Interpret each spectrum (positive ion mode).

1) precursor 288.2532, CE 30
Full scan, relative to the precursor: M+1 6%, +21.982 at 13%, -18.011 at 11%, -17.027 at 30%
88.076: 545 C4H10NO+
97.064: 195 C6H9O+
106.086: 999 C4H12NO2+
113.059: 234 C6H9O2+
123.080: 169 C8H11O+
137.096: 181 C9H13O+
227.201: 292
244.936: 169
Interpretation: Lauryl diethanolamide, CCCCCCCCCCCC(=O)N(CCO)CCO or a close isomer (C16H33NO3, [M+H]+). Class: Fatty Acyls. Confidence 0.95. It comes off at 1.7 min.
Candidates for C16H33NO3 [M+H]+, with the chance of each: 0.15 Lauryl diethanolamide, CCCCCCCCCCCC(=O)N(CCO)CCO; 0.85 not listed

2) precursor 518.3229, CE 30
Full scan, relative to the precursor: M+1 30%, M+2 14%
184.073: 999 C5H15NO4P+
Interpretation: [M+H]+ of LPC 18:3, C26H48NO7P (rule-based lipid annotation). It comes off at 1.7 min.

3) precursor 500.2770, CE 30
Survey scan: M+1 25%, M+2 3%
67.054: 113 C5H7+
79.054: 147 C6H7+
81.070: 135 C6H9+
93.070: 178 C7H9+
95.085: 123 C7H11+
105.070: 162 C8H9+
117.070: 104 C9H9+
119.086: 166 C9H11+
121.101: 100 C9H13+
129.055: 150 C6H9O3+
131.086: 167 C10H11+
147.117: 94 C11H15+
159.117: 173 C12H15+
359.258: 999 C23H35O3+
Interpretation: LPE 20:5, C25H42NO7P, [M+H]+; lysophosphatidylethanolamine by its class-specific fragments. It comes off at 1.7 min.

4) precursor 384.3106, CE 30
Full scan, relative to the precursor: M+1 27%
60.081: 154 C3H10N+
79.016: 56
85.028: 999 C4H5O2+
86.032: 226
88.112: 67 C5H14N+
97.065: 121 C6H9O+
102.091: 59 C5H12NO+
119.086: 78 C9H11+
123.042: 64
204.818: 59
384.313: 84 precursor
Interpretation: Ion formula C22H42NO4+; adduct and structure open. Class: Fatty Acyls. Confidence 0.98. It comes off at 1.7 min.

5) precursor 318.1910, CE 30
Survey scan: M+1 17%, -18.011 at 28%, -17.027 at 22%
95.085: 251 C7H11+
97.065: 999 C6H9O+
99.044: 758 C5H7O2+
101.059: 308 C5H9O2+
107.922: 197
113.059: 387 C6H9O2+
115.075: 521 C6H11O2+
137.096: 326 C9H13O+
157.086: 580 C8H13O3+
Interpretation: Ion formula C15H28NO6+; adduct and structure open. Confidence 0.98. It comes off at 1.7 min.

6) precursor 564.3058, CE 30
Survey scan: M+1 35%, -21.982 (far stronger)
86.096: 139 C5H12N+
134.066: 96
146.982: 999 C2H5NaO4P+
382.244: 209
408.979: 112
505.242: 122
506.236: 352
Interpretation: Ion formula C28H48NNaO7P+; adduct and structure open. Class: Glycerophospholipids. Another ion of the same compound would help confirm this. Confidence 0.98. It comes off at 1.7 min.

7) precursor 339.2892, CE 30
95.085: 771 C7H11+
97.045: 704
109.101: 634 C8H13+
111.117: 898 C8H15+
127.112: 731 C8H15O+
137.132: 855 C10H17+
147.116: 780 C11H15+
148.062: 605
155.143: 999 C10H19O+
209.080: 586
321.280: 823
Interpretation: Ion formula C21H39O3+; adduct and structure open. Confidence 0.92. It comes off at 1.7 min.

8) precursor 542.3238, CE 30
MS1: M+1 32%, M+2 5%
86.096: 34
104.107: 129 C5H14NO+
184.073: 999 C5H15NO4P+
542.324: 33 precursor
Interpretation: Fragments are those of a lysophosphatidylcholine. Mass fits LPC 20:5, C28H48NO7P, as [M+H]+. It comes off at 1.7 min.

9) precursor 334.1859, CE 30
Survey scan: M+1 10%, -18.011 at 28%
54.981: 156
55.054: 181 C4H7+
69.070: 222 C5H9+
95.085: 306 C7H11+
97.065: 999 C6H9O+
99.043: 452 C5H7O2+
101.059: 471 C5H9O2+
111.044: 226 C6H7O2+
113.060: 472 C6H9O2+
115.075: 415 C6H11O2+
Interpretation: Ion formula probably C15H28NO7+. Confidence 0.52. It comes off at 1.6 min.

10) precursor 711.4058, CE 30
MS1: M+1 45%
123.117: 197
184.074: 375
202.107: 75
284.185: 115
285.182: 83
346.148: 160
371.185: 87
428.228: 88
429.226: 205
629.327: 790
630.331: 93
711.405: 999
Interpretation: Not annotated. It comes off at 1.7 min.

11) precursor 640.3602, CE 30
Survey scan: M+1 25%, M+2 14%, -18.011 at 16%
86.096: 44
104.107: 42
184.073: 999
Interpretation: No annotation. It comes off at 1.7 min.

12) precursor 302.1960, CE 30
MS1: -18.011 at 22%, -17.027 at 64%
97.065: 960 C6H9O+
99.044: 891 C5H7O2+
101.059: 721 C5H9O2+
117.069: 683 C9H9+
121.101: 673 C9H13+
123.080: 999 C8H11O+
256.948: 706
Interpretation: Ion formula C15H28NO5+; adduct and structure open. Confidence 0.92. It comes off at 1.8 min.

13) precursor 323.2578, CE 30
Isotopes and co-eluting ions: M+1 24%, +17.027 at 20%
59.049: 184 C3H7O+
83.049: 311 C5H7O+
109.101: 259 C8H13+
111.080: 184 C7H11O+
121.101: 245 C9H13+
127.111: 999 C8H15O+
135.117: 179 C10H15+
137.133: 341 C10H17+
139.112: 238 C9H15O+
161.133: 358 C12H17+
179.143: 749 C12H19O+
181.122: 260 C11H17O2+
197.154: 326 C12H21O2+
323.258: 331 precursor
Interpretation: Ion formula C20H35O3+; adduct and structure open. Confidence 1.00. It comes off at 1.8 min.

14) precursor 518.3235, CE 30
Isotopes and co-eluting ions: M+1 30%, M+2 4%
104.107: 106 C5H14NO+
184.073: 999 C5H15NO4P+
518.324: 38 precursor
Interpretation: Lipid: LPC 18:3 (C26H48NO7P, [M+H]+). It comes off at 1.8 min.

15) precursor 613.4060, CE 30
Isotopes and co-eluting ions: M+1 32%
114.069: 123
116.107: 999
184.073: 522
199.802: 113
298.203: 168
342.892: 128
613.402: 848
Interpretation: Unassigned. It comes off at 1.6 min.

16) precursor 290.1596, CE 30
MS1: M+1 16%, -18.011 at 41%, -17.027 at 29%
101.060: 224 C5H9O2+
127.076: 429 C7H11O2+
139.111: 265 C9H15O+
169.086: 999 C9H13O3+
227.128: 309 C12H19O4+
Interpretation: Ion formula C13H24NO6+; adduct and structure open. Confidence 0.97. It comes off at 1.8 min.

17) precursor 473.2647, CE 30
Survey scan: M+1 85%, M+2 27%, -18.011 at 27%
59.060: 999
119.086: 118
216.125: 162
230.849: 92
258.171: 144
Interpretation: Unknown. It comes off at 1.7 min.

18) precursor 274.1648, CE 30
101.060: 507 C5H9O2+
111.043: 408 C6H7O2+
113.060: 459 C6H9O2+
193.123: 752 C12H17O2+
221.118: 517
239.128: 999 C13H19O4+
257.139: 365 C13H21O5+
Interpretation: C13H24NO5+; most likely C13H20O5 as [M+NH4]+. No structure assigned. Confidence 0.94. It comes off at 1.7 min.
Candidates for C13H20O5 [M+NH4]+, with the chance of each: 0.19 CC1CC(C)(C2OC(=O)C(C)C(O)C2C)OC1=O; 0.08 CC(=O)C1(C)CC2(O)CC(C)(C(C)=O)OC2(C)O1; 0.73 not listed

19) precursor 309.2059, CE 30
109.101: 800 C8H13+
111.081: 999 C7H11O+
113.095: 525 C7H13O+
121.101: 619 C9H13+
123.116: 578 C9H15+
125.096: 606 C8H13O+
127.111: 933 C8H15O+
135.117: 683 C10H15+
137.132: 825 C10H17+
139.112: 668 C9H15O+
161.133: 888 C12H17+
221.153: 535 C14H21O2+
Interpretation: Ion formula C18H29O4+; adduct and structure open. Confidence 0.97. It comes off at 1.6 min.
Candidates for C18H28O4 [M+H]+, with the chance of each: 0.26 CC(C)=CCCC(C)=CCCC(C)=CCOC(=O)CC(=O)O; 0.03 CC(=O)OCC=CCCC(C)=CCCC(C)=CCOC(C)=O; 0.71 not listed

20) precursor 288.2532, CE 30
88.076: 393 C4H10NO+
106.086: 999 C4H12NO2+
111.080: 135 C7H11O+
227.200: 231 C14H27O2+
Interpretation: Lauryl diethanolamide, CCCCCCCCCCCC(=O)N(CCO)CCO or a close isomer (C16H33NO3, [M+H]+). Class: Fatty Acyls. Confidence 0.99. It comes off at 1.8 min.
Candidates for C16H33NO3 [M+H]+, with the chance of each: 0.16 Lauryl diethanolamide, CCCCCCCCCCCC(=O)N(CCO)CCO; 0.84 not listed

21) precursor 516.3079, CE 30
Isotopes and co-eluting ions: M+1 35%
86.096: 62 C5H12N+
104.107: 675 C5H14NO+
184.073: 999 C5H15NO4P+
498.296: 65 C26H45NO6P+
Interpretation: Fragments are those of a lysophosphatidylcholine. Mass fits LPC 18:4, C26H46NO7P, as [M+H]+. It comes off at 1.6 min.

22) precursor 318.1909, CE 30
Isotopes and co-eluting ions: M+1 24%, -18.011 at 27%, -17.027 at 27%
70.932: 199
97.065: 458 C6H9O+
99.044: 999 C5H7O2+
101.059: 373 C5H9O2+
111.081: 302 C7H11O+
113.060: 409 C6H9O2+
115.075: 533 C6H11O2+
121.102: 245 C9H13+
157.087: 263
169.086: 263 C9H13O3+
289.714: 191
Interpretation: Ion formula probably C15H28NO6+. Confidence 0.87. It comes off at 1.8 min.

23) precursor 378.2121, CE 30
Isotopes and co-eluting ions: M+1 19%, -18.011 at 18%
55.054: 278 C4H7+
57.033: 534 C3H5O+
59.049: 269 C3H7O+
71.049: 308 C4H7O+
97.065: 806 C6H9O+
99.044: 999 C5H7O2+
101.059: 432 C5H9O2+
102.128: 254
111.080: 344 C7H11O+
113.059: 529 C6H9O2+
115.075: 459 C6H11O2+
123.080: 388 C8H11O+
131.070: 293 C6H11O3+
141.091: 301 C8H13O2+
Interpretation: Ion formula C17H32NO8+; adduct and structure open. Confidence 0.91. It comes off at 1.7 min.

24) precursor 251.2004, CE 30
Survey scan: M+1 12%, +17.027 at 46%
97.084: 350
123.080: 355 C8H11O+
133.065: 989 C9H9O+
151.112: 609 C10H15O+
151.992: 389
251.201: 999 precursor
Interpretation: Ion formula C16H27O2+; adduct and structure open. Confidence 0.93. It comes off at 1.7 min.

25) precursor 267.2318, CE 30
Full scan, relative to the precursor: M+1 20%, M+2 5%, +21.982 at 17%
107.086: 271 C8H11+
109.102: 549 C8H13+
121.101: 320 C9H13+
123.117: 335 C9H15+
127.112: 241 C8H15O+
135.117: 411 C10H15+
137.132: 587 C10H17+
161.133: 271
169.085: 393
177.164: 999 C13H21+
195.175: 903 C13H23O+
230.034: 226
231.212: 282
267.232: 836 precursor
Interpretation: Ion formula C17H31O2+; adduct and structure open. Confidence 1.00. It comes off at 1.7 min.

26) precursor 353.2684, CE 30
81.070: 756 C6H9+
109.101: 999 C8H13+
121.101: 910 C9H13+
123.080: 886 C8H11O+
174.206: 744
Interpretation: Ion formula C21H37O4+; adduct and structure open. May be an in-source fragment. Confidence 0.93. It comes off at 1.8 min.

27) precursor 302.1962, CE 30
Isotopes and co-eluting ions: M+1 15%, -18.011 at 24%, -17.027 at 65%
99.044: 999 C5H7O2+
101.059: 984 C5H9O2+
137.095: 642 C9H13O+
157.086: 618 C8H13O3+
Interpretation: Ion formula C15H28NO5+; adduct and structure open. Confidence 0.97. It comes off at 1.7 min.

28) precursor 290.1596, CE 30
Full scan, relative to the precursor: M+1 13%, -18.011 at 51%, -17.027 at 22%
101.060: 255 C5H9O2+
127.075: 270 C7H11O2+
169.070: 185 C5H13O6+
169.085: 999 C9H13O3+
227.128: 309 C12H19O4+
228.956: 159
281.067: 151
Interpretation: Ion formula C13H24NO6+; adduct and structure open. Confidence 0.95. It comes off at 1.6 min.

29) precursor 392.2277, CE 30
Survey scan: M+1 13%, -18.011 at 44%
81.929: 384
88.112: 922 C5H14N+
97.065: 942 C6H9O+
99.044: 572 C5H7O2+
101.059: 403 C5H9O2+
113.060: 999 C6H9O2+
149.023: 752 C8H5O3+
Interpretation: Ion formula probably C18H34NO8+. Confidence 0.81. It comes off at 1.6 min.

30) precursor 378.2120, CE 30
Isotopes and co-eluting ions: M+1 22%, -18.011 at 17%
55.054: 315 C4H7+
57.033: 639 C3H5O+
59.049: 331 C3H7O+
71.049: 368 C4H7O+
85.065: 376 C5H9O+
97.065: 962 C6H9O+
99.044: 999 C5H7O2+
101.059: 502 C5H9O2+
111.080: 367 C7H11O+
113.059: 469 C6H9O2+
115.075: 456 C6H11O2+
123.080: 465 C8H11O+
131.070: 323 C6H11O3+
141.091: 349 C8H13O2+
Interpretation: Ion formula C17H32NO8+; adduct and structure open. Confidence 0.91. It comes off at 1.6 min.

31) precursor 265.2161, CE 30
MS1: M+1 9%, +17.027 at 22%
135.117: 329 C10H15+
165.127: 999 C11H17O+
247.209: 292
265.215: 605 precursor
Interpretation: Ion formula C17H29O2+; adduct and structure open. Confidence 0.98. It comes off at 1.8 min.
Candidates for C17H28O2 [M+H]+, with the chance of each: 0.10 CC1(CO)CCCC2(C)C3CC(=O)CCC3CCC12; 0.04 CC(C)=C1CC2(C)C(C)C(=O)C1CC2C(C)CCO; 0.03 5,9,13-trimethyltetradeca-4,8,12-trienoic acid, CC(C)=CCCC(C)=CCCC(C)=CCCC(=O)O; 0.83 not listed

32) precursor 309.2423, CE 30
95.085: 872 C7H11+
109.101: 604 C8H13+
111.080: 777 C7H11O+
121.101: 957 C9H13+
123.080: 999 C8H11O+
123.117: 709 C9H15+
125.096: 655 C8H13O+
127.112: 600 C8H15O+
137.132: 962 C10H17+
Interpretation: Ion formula C19H33O3+; adduct and structure open. May be an in-source fragment. Confidence 0.99. It comes off at 1.6 min.

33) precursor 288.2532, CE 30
88.075: 393 C4H10NO+
99.044: 181 C5H7O2+
106.086: 999 C4H12NO2+
190.174: 165
193.898: 154
227.201: 240 C14H27O2+
Interpretation: Lauryl diethanolamide, CCCCCCCCCCCC(=O)N(CCO)CCO or a close isomer (C16H33NO3, [M+H]+). Class: Fatty Acyls. Confidence 0.96. It comes off at 1.6 min.
Candidates for C16H33NO3 [M+H]+, with the chance of each: 0.15 Lauryl diethanolamide, CCCCCCCCCCCC(=O)N(CCO)CCO; 0.85 not listed

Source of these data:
Sample origin: Caenorhabditis elegans
Mass spectrometer: Thermo Orbitrap ID-X Tribrid
This injection: time: day 1 adult; method: positive mode lipidomics, C18; material: whole worms (day 1 adults); genotype: wild type; medium: NGM plates with OP50, 51 mM NaCl; sample source: C.Elegans tissue
Dataset: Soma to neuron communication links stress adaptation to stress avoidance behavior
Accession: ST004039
